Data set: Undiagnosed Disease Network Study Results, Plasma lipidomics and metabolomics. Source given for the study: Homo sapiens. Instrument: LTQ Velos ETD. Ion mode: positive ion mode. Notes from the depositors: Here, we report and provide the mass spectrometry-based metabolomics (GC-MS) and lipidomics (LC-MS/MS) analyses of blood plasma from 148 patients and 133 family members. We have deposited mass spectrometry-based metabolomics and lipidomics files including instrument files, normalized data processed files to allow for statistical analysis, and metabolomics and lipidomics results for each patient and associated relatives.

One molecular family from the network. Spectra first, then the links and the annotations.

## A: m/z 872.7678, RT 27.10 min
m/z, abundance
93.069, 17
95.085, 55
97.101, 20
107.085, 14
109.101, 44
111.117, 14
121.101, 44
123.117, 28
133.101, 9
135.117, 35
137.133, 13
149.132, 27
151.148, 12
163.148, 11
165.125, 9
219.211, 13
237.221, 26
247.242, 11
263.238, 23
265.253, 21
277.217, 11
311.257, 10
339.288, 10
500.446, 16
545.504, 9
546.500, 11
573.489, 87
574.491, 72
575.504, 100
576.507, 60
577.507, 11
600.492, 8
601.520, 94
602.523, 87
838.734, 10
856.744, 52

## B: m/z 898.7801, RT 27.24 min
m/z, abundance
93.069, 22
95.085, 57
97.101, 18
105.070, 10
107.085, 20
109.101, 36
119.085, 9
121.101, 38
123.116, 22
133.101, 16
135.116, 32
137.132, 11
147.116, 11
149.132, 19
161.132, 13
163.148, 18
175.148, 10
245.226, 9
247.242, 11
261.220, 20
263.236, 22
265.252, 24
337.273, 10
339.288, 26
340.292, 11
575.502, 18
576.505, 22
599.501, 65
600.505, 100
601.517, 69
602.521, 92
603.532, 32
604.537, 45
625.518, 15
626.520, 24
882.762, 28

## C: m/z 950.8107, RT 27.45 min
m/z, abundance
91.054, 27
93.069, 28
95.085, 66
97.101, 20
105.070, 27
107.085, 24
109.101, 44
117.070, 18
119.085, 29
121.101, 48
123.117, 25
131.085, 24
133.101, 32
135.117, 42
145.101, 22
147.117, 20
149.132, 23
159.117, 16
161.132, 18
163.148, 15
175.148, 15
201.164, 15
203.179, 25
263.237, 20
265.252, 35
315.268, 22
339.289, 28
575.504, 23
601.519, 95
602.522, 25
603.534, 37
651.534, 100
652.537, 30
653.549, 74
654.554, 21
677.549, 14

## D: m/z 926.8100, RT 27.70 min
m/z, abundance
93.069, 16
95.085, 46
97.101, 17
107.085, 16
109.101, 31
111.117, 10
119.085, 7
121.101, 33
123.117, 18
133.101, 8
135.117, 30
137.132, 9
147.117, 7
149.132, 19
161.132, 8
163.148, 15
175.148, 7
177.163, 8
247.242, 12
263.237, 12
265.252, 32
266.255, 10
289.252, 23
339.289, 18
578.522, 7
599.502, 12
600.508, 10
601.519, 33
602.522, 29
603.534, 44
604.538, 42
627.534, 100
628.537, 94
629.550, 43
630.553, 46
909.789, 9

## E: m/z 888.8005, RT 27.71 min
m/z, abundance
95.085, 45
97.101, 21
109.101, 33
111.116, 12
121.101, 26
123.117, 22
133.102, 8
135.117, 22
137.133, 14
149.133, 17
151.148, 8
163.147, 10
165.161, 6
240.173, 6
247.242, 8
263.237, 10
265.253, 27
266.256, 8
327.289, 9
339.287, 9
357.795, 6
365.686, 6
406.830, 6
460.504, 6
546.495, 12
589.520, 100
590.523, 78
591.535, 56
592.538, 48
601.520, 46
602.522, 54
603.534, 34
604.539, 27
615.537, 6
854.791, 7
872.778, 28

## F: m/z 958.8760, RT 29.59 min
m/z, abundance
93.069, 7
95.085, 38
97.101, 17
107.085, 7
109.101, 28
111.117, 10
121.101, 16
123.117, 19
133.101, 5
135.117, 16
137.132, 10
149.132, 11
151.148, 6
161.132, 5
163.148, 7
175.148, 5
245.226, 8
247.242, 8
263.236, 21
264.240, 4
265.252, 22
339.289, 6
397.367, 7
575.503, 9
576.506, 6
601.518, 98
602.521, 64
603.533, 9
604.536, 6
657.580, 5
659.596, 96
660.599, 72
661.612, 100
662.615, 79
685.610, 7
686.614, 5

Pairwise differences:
C - D: 24.001 (+C2)
F - D: 32.066 (+C2H8)
D - B: 28.030 (+C2H4)
F - E: 70.075 (+C5H10)
F - A: 86.108 (+C6H14)

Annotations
C: Lipid: TG 58:7 (C61H104O6, [M+NH4]+).
D: Assigned ions: 629.550 C41H73O4+, 627.534 C41H71O4+, 603.534 C39H71O4+, 601.519 C39H69O4+, 121.101 C9H13+, 95.085 C7H11+. [M+NH4]+ of TG 56:5, C59H104O6 (rule-based lipid annotation).
F: [M+NH4]+ of TG 58:3, C61H112O6 (rule-based lipid annotation). Only the total of carbons and double bonds is known.
B: Level 3: TG 54:5 | C57H100O6 | [M+NH4]+. Sum composition; the individual chains are not resolved.
E: Lipid: TG 53:3 (C56H102O6, [M+NH4]+). Only the total of carbons and double bonds is known.
A: Assigned ions: 601.520 C39H69O4+, 575.504 C37H67O4+, 573.489 C37H65O4+, 95.085 C7H11+. Lipid: TG 52:4 (C55H98O6, [M+NH4]+).
